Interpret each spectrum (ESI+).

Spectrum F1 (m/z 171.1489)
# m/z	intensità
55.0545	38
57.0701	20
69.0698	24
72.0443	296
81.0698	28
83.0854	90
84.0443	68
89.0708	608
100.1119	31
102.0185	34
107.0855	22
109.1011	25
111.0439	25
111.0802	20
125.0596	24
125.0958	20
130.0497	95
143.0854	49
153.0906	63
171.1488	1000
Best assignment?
Likely formula C9H18N2O ([M+H]+, ion C9H19N2O+). RT = 8.9 min.
Ranked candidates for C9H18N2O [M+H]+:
3-Cyclohexyl-1,1-dimethylurea, CN(C)C(=O)NC1CCCCC1, p=0.14
not listed, p=0.86
Fragment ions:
171.1488: C9H19N2O+ precursor
109.1011: C8H13+ (loss of CH6N2O)
100.1119: C6H14N+ (loss of C3H5NO)
89.0708: C3H9N2O+ (loss of C6H10)
84.0443: C4H6NO+ (loss of C5H13N)
83.0854: C6H11+ (loss of C3H8N2O)
81.0698: C6H9+ (loss of C3H10N2O)
72.0443: C3H6NO+ (loss of C6H13N)
55.0545: C4H7+ (loss of C5H12N2O)

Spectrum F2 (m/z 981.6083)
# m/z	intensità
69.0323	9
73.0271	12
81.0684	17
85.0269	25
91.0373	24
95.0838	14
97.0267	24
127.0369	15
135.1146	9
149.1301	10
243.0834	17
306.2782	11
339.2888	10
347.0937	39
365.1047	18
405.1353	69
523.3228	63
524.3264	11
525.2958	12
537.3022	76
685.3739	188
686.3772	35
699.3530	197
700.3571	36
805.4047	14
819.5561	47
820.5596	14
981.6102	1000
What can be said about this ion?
Unknown. RT = 8.8 min

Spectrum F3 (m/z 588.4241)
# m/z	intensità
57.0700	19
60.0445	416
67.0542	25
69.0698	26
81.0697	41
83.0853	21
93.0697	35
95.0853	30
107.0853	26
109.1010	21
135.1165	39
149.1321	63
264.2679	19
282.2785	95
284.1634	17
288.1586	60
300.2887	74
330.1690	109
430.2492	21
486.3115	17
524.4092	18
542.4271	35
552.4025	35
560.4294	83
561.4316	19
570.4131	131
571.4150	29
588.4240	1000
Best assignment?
Ion formula probably C35H58NO6+. RT = 8.9 min.
Fragment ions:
588.4240: C35H58NO6+ precursor
570.4131: C35H56NO5+ (loss of H2O)
560.4294: C34H58NO5+ (loss of CO)
552.4025: C35H54NO4+ (loss of 2 H2O)
524.4092: C34H54NO3+ (loss of CH2O2 + H2O)
330.1690: C19H24NO4+
300.2887: C18H38NO2+
288.1586: C17H22NO3+
284.1634: C18H22NO2+
282.2785: C18H36NO+
264.2679: C18H34N+
149.1321: C11H17+
135.1165: C10H15+
109.1010: C8H13+
107.0853: C8H11+
95.0853: C7H11+
93.0697: C7H9+
83.0853: C6H11+
81.0697: C6H9+
69.0698: C5H9+
67.0542: C5H7+
60.0445: C2H6NO+
57.0700: C4H9+

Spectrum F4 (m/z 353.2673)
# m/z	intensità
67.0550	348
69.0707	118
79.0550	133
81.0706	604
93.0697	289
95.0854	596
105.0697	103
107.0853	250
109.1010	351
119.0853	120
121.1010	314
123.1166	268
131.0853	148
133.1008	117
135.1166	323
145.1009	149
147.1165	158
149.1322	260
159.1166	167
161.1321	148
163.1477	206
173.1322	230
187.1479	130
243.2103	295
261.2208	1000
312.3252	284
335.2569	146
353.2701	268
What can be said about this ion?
Ion formula C21H37O4+; adduct and structure open. Likely class: Fatty Acyls. RT = 9.0 min.
Fragment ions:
353.2701: C21H37O4+ precursor
335.2569: C21H35O3+ (loss of H2O)
261.2208: C18H29O+ (loss of C3H8O3)
243.2103: C18H27+ (loss of C3H10O4)
187.1479: C14H19+ (loss of C7H18O4)
173.1322: C13H17+ (loss of C8H20O4)
163.1477: C12H19+ (loss of C9H18O4)
161.1321: C12H17+ (loss of C9H20O4)
159.1166: C12H15+ (loss of C9H22O4)
149.1322: C11H17+
147.1165: C11H15+
145.1009: C11H13+
135.1166: C10H15+
133.1008: C10H13+
131.0853: C10H11+
123.1166: C9H15+
121.1010: C9H13+
119.0853: C9H11+
109.1010: C8H13+
107.0853: C8H11+
105.0697: C8H9+
95.0854: C7H11+
93.0697: C7H9+
81.0706: C6H9+
79.0550: C6H7+
69.0707: C5H9+
67.0550: C5H7+

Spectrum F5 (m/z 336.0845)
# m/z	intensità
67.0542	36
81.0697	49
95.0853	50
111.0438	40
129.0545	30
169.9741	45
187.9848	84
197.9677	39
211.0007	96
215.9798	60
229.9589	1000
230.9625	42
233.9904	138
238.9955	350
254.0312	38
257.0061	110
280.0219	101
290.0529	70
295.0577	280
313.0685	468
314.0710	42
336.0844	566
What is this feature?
Not annotated. RT = 9.3 min

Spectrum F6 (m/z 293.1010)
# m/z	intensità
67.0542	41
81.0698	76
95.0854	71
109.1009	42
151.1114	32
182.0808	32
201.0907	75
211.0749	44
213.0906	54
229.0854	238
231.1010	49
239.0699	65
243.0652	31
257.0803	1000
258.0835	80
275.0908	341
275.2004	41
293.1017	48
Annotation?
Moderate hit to Altenuene, COc1cc(O)c2c(c1)C1=CC(O)C(O)CC1(C)OC2=O; C15H16O6 as [M+H]+. The formula is firmer than the structure. RT = 8.9 min.
Fragment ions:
293.1017: C15H17O6+ precursor
275.0908: C15H15O5+ (loss of H2O)
257.0803: C15H13O4+ (loss of 2 H2O)
239.0699: C15H11O3+ (loss of 3 H2O)
231.1010: C14H15O3+ (loss of CH2O3)
229.0854: C14H13O3+ (loss of CH2O2 + H2O)
213.0906: C14H13O2+ (loss of CH4O4)
211.0749: C14H11O2+ (loss of CH6O4)
201.0907: C13H13O2+ (loss of C2H4O4)

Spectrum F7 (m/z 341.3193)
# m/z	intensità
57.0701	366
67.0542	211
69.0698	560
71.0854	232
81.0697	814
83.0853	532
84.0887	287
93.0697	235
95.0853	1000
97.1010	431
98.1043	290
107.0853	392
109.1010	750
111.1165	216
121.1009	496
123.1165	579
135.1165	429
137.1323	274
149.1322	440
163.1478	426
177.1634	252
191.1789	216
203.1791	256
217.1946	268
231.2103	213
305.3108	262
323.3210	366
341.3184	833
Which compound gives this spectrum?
Ion formula C25H41+; adduct and structure open. RT = 9.2 min.
Fragment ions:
341.3184: C25H41+ precursor
231.2103: C17H27+ (loss of C8H14)
217.1946: C16H25+ (loss of C9H16)
203.1791: C15H23+ (loss of C10H18)
191.1789: C14H23+ (loss of C11H18)
177.1634: C13H21+ (loss of C12H20)
163.1478: C12H19+ (loss of C13H22)
149.1322: C11H17+ (loss of C14H24)
137.1323: C10H17+
135.1165: C10H15+
123.1165: C9H15+
121.1009: C9H13+
111.1165: C8H15+
109.1010: C8H13+
107.0853: C8H11+
97.1010: C7H13+
95.0853: C7H11+
93.0697: C7H9+
83.0853: C6H11+
81.0697: C6H9+
71.0854: C5H11+
69.0698: C5H9+
67.0542: C5H7+
57.0701: C4H9+

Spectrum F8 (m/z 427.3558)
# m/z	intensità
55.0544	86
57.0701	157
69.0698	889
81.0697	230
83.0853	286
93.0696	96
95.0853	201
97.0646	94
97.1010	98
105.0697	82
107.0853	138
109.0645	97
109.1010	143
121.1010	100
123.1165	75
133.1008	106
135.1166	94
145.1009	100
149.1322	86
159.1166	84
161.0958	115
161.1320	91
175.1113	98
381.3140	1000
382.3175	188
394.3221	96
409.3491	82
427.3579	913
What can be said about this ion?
Ion formula C29H47O2+; adduct and structure open. RT = 9.0 min.
Fragment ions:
427.3579: C29H47O2+ precursor
381.3140: C27H41O+ (loss of C2H6O)
175.1113: C12H15O+
161.1320: C12H17+
161.0958: C11H13O+
159.1166: C12H15+
149.1322: C11H17+
145.1009: C11H13+
135.1166: C10H15+
133.1008: C10H13+
123.1165: C9H15+
121.1010: C9H13+
109.1010: C8H13+
109.0645: C7H9O+
107.0853: C8H11+
105.0697: C8H9+
97.1010: C7H13+
97.0646: C6H9O+
95.0853: C7H11+
93.0696: C7H9+
83.0853: C6H11+
81.0697: C6H9+
69.0698: C5H9+
57.0701: C4H9+
55.0544: C4H7+

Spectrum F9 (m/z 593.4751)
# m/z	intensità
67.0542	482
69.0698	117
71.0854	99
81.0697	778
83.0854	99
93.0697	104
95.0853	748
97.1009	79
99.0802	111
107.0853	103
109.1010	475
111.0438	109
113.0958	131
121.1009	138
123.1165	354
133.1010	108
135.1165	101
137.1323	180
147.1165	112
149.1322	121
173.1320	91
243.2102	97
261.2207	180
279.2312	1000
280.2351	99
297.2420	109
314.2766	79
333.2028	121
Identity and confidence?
Ion formula C36H65O6+; adduct and structure open. RT = 8.9 min.
Fragment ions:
297.2420: C18H33O3+
279.2312: C18H31O2+
261.2207: C18H29O+
243.2102: C18H27+
173.1320: C13H17+
149.1322: C11H17+
147.1165: C11H15+
137.1323: C10H17+
135.1165: C10H15+
133.1010: C10H13+
123.1165: C9H15+
121.1009: C9H13+
113.0958: C7H13O+
111.0438: C6H7O2+
109.1010: C8H13+
107.0853: C8H11+
99.0802: C6H11O+
97.1009: C7H13+
95.0853: C7H11+
93.0697: C7H9+
83.0854: C6H11+
81.0697: C6H9+
71.0854: C5H11+
69.0698: C5H9+
67.0542: C5H7+

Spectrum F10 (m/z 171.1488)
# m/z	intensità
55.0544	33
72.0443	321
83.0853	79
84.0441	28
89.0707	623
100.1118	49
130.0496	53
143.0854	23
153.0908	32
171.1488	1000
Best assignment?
Likely formula C9H18N2O ([M+H]+, ion C9H19N2O+). RT = 9.3 min.
Ranked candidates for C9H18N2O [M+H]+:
3-Cyclohexyl-1,1-dimethylurea, CN(C)C(=O)NC1CCCCC1, p=0.14
not listed, p=0.86
Fragment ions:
171.1488: C9H19N2O+ precursor
100.1118: C6H14N+ (loss of C3H5NO)
89.0707: C3H9N2O+ (loss of C6H10)
84.0441: C4H6NO+ (loss of C5H13N)
83.0853: C6H11+ (loss of C3H8N2O)
72.0443: C3H6NO+ (loss of C6H13N)
55.0544: C4H7+ (loss of C5H12N2O)

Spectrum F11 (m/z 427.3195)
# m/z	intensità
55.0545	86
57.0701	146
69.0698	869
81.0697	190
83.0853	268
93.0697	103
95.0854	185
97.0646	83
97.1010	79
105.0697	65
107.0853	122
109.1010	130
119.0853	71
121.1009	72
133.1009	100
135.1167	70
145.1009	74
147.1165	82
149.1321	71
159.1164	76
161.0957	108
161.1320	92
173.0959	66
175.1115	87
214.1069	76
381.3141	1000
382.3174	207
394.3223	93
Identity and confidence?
Likely formula C28H42O3 ([M+H]+, ion C28H43O3+). Likely class: Steroids and steroid derivatives. RT = 9.1 min.
Fragment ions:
381.3141: C27H41O+ (loss of CH2O2)
175.1115: C12H15O+
173.0959: C12H13O+
161.1320: C12H17+
161.0957: C11H13O+
159.1164: C12H15+
149.1321: C11H17+
147.1165: C11H15+
145.1009: C11H13+
135.1167: C10H15+
133.1009: C10H13+
121.1009: C9H13+
119.0853: C9H11+
109.1010: C8H13+
107.0853: C8H11+
105.0697: C8H9+
97.1010: C7H13+
97.0646: C6H9O+
95.0854: C7H11+
93.0697: C7H9+
83.0853: C6H11+
81.0697: C6H9+
69.0698: C5H9+
57.0701: C4H9+
55.0545: C4H7+

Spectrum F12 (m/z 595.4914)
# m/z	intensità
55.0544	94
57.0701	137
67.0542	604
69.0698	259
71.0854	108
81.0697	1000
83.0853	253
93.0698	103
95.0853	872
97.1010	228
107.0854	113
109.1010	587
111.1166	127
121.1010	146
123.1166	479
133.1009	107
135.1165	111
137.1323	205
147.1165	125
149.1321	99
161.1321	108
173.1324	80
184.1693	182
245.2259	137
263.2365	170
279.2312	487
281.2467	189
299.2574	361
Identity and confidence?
Ion formula probably C36H67O6+. RT = 9.2 min.
Fragment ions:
299.2574: C18H35O3+
281.2467: C18H33O2+
279.2312: C18H31O2+
263.2365: C18H31O+
245.2259: C18H29+
173.1324: C13H17+
161.1321: C12H17+
149.1321: C11H17+
147.1165: C11H15+
137.1323: C10H17+
135.1165: C10H15+
133.1009: C10H13+
123.1166: C9H15+
121.1010: C9H13+
111.1166: C8H15+
109.1010: C8H13+
107.0854: C8H11+
97.1010: C7H13+
95.0853: C7H11+
93.0698: C7H9+
83.0853: C6H11+
81.0697: C6H9+
71.0854: C5H11+
69.0698: C5H9+
67.0542: C5H7+
57.0701: C4H9+
55.0544: C4H7+

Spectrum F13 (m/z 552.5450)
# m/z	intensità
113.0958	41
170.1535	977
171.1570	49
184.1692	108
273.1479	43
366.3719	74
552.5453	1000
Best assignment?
Likely formula C34H69N3O2 ([M+H]+, ion C34H70N3O2+). Likely class: Fatty Acyls. RT = 8.9 min.
Ranked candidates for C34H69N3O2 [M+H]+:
CCCCCCCCCCCCCCCCCCCC(=O)NCCCCNCCCNC(=O)CCCCCC (in silico), p=0.12
not listed, p=0.88
Fragment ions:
552.5453: C34H70N3O2+ precursor
366.3719: C24H48NO+ (loss of C10H22N2O)
184.1692: C11H22NO+
170.1535: C10H20NO+
113.0958: C7H13O+

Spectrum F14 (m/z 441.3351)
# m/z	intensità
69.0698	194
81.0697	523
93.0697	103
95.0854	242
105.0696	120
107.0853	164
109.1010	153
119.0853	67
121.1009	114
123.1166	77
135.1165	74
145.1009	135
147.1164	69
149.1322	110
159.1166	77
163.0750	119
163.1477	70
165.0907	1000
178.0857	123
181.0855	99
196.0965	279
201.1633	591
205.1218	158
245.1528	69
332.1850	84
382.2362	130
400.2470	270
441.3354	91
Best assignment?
Ion formula C29H45O3+; adduct and structure open. Likely class: Prenol lipids. RT = 9.4 min.
Fragment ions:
441.3354: C29H45O3+ precursor
245.1528: C16H21O2+ (loss of C13H24O)
205.1218: C13H17O2+
201.1633: C15H21+
181.0855: C10H13O3+
165.0907: C10H13O2+
163.1477: C12H19+
163.0750: C10H11O2+
159.1166: C12H15+
149.1322: C11H17+
147.1164: C11H15+
145.1009: C11H13+
135.1165: C10H15+
123.1166: C9H15+
121.1009: C9H13+
119.0853: C9H11+
109.1010: C8H13+
107.0853: C8H11+
105.0696: C8H9+
95.0854: C7H11+
93.0697: C7H9+
81.0697: C6H9+
69.0698: C5H9+

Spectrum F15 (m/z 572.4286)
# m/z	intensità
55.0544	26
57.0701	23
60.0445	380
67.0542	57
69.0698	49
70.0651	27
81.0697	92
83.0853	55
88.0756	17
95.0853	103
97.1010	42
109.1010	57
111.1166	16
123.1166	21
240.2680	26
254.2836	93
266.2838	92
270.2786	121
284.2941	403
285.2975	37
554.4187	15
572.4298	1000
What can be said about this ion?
Ion formula probably C35H58NO5+. RT = 9.4 min.
Fragment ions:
572.4298: C35H58NO5+ precursor
284.2941: C18H38NO+
270.2786: C17H36NO+
266.2838: C18H36N+
254.2836: C17H36N+
240.2680: C16H34N+
123.1166: C9H15+
109.1010: C8H13+
97.1010: C7H13+
95.0853: C7H11+
88.0756: C4H10NO+
83.0853: C6H11+
81.0697: C6H9+
70.0651: C4H8N+
69.0698: C5H9+
67.0542: C5H7+
60.0445: C2H6NO+
57.0701: C4H9+
55.0544: C4H7+

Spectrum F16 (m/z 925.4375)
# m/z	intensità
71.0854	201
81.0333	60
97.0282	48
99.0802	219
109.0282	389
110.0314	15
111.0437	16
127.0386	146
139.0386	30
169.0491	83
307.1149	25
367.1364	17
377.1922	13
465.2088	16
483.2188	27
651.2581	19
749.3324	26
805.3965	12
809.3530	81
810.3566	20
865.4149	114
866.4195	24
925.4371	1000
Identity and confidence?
Likely formula C44H70O19 ([M+Na]+, ion C44H70NaO19+). RT = 8.9 min.
Fragment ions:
925.4371: C44H70NaO19+ precursor
865.4149: C42H66NaO17+ (loss of C2H4O2)
809.3530: C38H58NaO17+ (loss of C6H12O2)
749.3324: C36H54NaO15+ (loss of C8H16O4)
483.2188: C22H36NaO10+
465.2088: C22H34NaO9+
367.1364: C16H24NaO8+
307.1149: C14H20NaO6+
169.0491: C8H9O4+
139.0386: C7H7O3+
127.0386: C6H7O3+
111.0437: C6H7O2+
109.0282: C6H5O2+
99.0802: C6H11O+
97.0282: C5H5O2+
81.0333: C5H5O+
71.0854: C5H11+

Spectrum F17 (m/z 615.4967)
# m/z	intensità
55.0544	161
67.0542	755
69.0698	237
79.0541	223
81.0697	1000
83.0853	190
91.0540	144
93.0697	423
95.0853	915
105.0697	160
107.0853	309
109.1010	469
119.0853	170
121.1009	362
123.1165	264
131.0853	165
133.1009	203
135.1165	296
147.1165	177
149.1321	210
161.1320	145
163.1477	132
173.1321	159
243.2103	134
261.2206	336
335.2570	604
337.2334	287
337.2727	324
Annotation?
Ion formula C39H67O5+; adduct and structure open. RT = 9.0 min.
Fragment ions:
337.2727: C21H37O3+
335.2570: C21H35O3+
261.2206: C18H29O+
243.2103: C18H27+
173.1321: C13H17+
163.1477: C12H19+
161.1320: C12H17+
149.1321: C11H17+
147.1165: C11H15+
135.1165: C10H15+
133.1009: C10H13+
131.0853: C10H11+
123.1165: C9H15+
121.1009: C9H13+
119.0853: C9H11+
109.1010: C8H13+
107.0853: C8H11+
105.0697: C8H9+
95.0853: C7H11+
93.0697: C7H9+
91.0540: C7H7+
83.0853: C6H11+
81.0697: C6H9+
79.0541: C6H7+
69.0698: C5H9+
67.0542: C5H7+
55.0544: C4H7+

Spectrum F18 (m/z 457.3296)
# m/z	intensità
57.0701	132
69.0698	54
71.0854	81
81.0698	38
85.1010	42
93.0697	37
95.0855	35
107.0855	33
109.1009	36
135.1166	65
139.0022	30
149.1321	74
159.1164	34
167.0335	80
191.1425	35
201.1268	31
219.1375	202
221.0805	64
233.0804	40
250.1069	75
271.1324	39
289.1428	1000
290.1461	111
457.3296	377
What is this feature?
Ion formula probably C29H45O4+. RT = 9.2 min.
Fragment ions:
457.3296: C29H45O4+ precursor
289.1428: C17H21O4+ (loss of C12H24)
233.0804: C13H13O4+
221.0805: C12H13O4+
219.1375: C14H19O2+
167.0335: C8H7O4+
149.1321: C11H17+
135.1166: C10H15+
85.1010: C6H13+
71.0854: C5H11+
69.0698: C5H9+
57.0701: C4H9+

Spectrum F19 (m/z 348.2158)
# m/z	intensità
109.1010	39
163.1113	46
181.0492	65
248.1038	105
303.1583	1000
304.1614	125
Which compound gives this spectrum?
Ion formula C20H30NO4+; adduct and structure open. RT = 9.1 min.
Fragment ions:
303.1583: C18H23O4+ (loss of C2H7N)
248.1038: C14H16O4+•
181.0492: C9H9O4+ (loss of C11H21N)
163.1113: C11H15O+ (loss of C9H15NO3)

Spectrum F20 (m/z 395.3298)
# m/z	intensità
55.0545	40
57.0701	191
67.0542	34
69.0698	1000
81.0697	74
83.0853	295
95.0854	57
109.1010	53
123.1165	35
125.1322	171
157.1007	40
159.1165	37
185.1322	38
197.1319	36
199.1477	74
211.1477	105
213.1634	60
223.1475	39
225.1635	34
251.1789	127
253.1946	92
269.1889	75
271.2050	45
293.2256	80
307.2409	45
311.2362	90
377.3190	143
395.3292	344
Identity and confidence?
Ion formula C28H43O+; adduct and structure open. Likely class: Steroids and steroid derivatives. RT = 8.9 min.
Fragment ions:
395.3292: C28H43O+ precursor
377.3190: C28H41+ (loss of H2O)
311.2362: C22H31O+ (loss of C6H12)
307.2409: C23H31+ (loss of C5H12O)
293.2256: C22H29+ (loss of C6H14O)
271.2050: C19H27O+ (loss of C9H16)
269.1889: C19H25O+ (loss of C9H18)
253.1946: C19H25+ (loss of C9H18O)
251.1789: C19H23+ (loss of C9H20O)
213.1634: C16H21+ (loss of C12H22O)
211.1477: C16H19+ (loss of C12H24O)
199.1477: C15H19+ (loss of C13H24O)
125.1322: C9H17+
109.1010: C8H13+
95.0854: C7H11+
83.0853: C6H11+
81.0697: C6H9+
69.0698: C5H9+
57.0701: C4H9+
55.0545: C4H7+

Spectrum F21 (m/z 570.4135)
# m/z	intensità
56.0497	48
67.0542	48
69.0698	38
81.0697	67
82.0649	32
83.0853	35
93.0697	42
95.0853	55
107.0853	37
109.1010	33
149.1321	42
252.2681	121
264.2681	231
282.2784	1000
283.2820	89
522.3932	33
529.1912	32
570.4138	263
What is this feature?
Ion formula C35H56NO5+; adduct and structure open. RT = 9.2 min.
Fragment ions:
570.4138: C35H56NO5+ precursor
282.2784: C18H36NO+
264.2681: C18H34N+
252.2681: C17H34N+
149.1321: C11H17+
95.0853: C7H11+
93.0697: C7H9+
81.0697: C6H9+
67.0542: C5H7+
56.0497: C3H6N+

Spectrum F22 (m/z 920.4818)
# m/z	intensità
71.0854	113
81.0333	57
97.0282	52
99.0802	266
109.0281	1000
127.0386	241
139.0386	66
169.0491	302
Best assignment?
Likely formula C44H70O19 ([M+NH4]+, ion C44H74NO19+). Likely class: Saccharolipids. RT = 8.9 min.
Fragment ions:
169.0491: C8H9O4+
139.0386: C7H7O3+
127.0386: C6H7O3+
109.0281: C6H5O2+
99.0802: C6H11O+
97.0282: C5H5O2+
81.0333: C5H5O+
71.0854: C5H11+

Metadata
Sample origin: Alternaria
Instrument: Q Exactive
Material: fungal culture extract
Time: 3 weeks
Method: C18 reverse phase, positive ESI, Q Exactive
Extract: ethyl acetate
Study: Chemical and Genetic Fungal Diversity
Keywords: LCMS, ALTERNARIA
